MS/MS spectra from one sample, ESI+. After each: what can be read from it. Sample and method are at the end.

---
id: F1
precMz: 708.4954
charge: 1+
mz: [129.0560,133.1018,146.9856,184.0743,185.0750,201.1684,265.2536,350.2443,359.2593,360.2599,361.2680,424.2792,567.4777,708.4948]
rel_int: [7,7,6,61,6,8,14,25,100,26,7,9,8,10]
ann: ["C6H9O3+","C10H13+","C4H4O4P+",null,null,null,"C18H33O+",null,"C23H35O3+",null,null,null,null,"precursor"]
Call: The ion is C40H71NO7P+. Likely class: Glycerophospholipids. RT 10.3 min.

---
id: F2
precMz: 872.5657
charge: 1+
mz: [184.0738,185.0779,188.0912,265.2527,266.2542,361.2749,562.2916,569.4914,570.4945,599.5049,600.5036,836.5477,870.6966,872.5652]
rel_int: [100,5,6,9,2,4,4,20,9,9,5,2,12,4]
ann: [null,null,null,null,null,null,null,null,null,"C39H67O4+",null,null,null,"precursor"]
Call: Likely formula C46H82NO12P ([M+H]+, ion C46H83NO12P+). Likely class: Glycerophospholipids. RT 10.4 min.

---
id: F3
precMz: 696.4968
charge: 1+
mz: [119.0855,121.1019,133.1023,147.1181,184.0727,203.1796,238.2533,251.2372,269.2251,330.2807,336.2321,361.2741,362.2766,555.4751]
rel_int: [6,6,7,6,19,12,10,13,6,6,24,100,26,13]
ann: ["C9H11+","C9H13+","C10H13+","C11H15+",null,"C15H23+","C16H32N+","C17H31O+",null,"C22H36NO+","C16H35NO4P+","C23H37O3+",null,null]
Call: The ion is C39H71NO7P+. Likely class: Glycerophospholipids. RT 10.4 min.

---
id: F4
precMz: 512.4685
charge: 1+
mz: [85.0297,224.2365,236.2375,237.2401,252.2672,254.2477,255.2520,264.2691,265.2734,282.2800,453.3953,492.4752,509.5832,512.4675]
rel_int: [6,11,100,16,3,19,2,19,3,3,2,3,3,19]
ann: ["C4H5O2+",null,"C16H30N+",null,null,null,null,"C18H34N+",null,null,null,null,null,"precursor"]
Call: The ion is C31H62NO4+. RT 10.8 min.

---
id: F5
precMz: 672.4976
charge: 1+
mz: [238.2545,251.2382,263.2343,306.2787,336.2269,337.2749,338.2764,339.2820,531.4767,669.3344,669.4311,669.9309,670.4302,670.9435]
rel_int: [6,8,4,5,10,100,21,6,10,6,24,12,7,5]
ann: ["C16H32N+","C17H31O+",null,null,null,"C21H37O3+",null,null,null,null,null,null,null,null]
Call: The ion is C37H71NO7P+. Likely class: Glycerophospholipids. RT 11.2 min.

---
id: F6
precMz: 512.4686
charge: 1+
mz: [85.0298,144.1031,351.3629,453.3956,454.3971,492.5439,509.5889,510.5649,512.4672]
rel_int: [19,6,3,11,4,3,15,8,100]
ann: [null,"C7H14NO2+","C24H47O+ (C7H15NO3 lost)","C28H53O4+ (C3H9N lost)",null,null,null,null,"precursor"]
Call: [M+H]+ of CAR 24:0, C31H61NO4 (rule-based lipid annotation). RT 11.4 min.

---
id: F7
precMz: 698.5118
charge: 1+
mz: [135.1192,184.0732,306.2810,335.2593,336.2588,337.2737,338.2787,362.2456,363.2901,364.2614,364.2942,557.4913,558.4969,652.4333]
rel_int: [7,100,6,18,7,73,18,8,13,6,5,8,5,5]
ann: [null,null,"C20H36NO+","C21H35O3+",null,null,null,null,"C23H39O3+",null,null,null,null,null]
Call: The ion is C39H73NO7P+. Likely class: Glycerophospholipids. RT 13.1 min.

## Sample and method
Source given for the study: food metagenome
Mass spectrometer: maXis
Preparation in this study: Food samples extracted following Global FoodOmics protocol; analysed by untargeted LC-MS/MS on a maXis qTOF instrument; injection volume and dilution vary.
Material: beef heart 7
Method: dilution 5x
Dataset: GFOP - subsets - Qemistree
Accession: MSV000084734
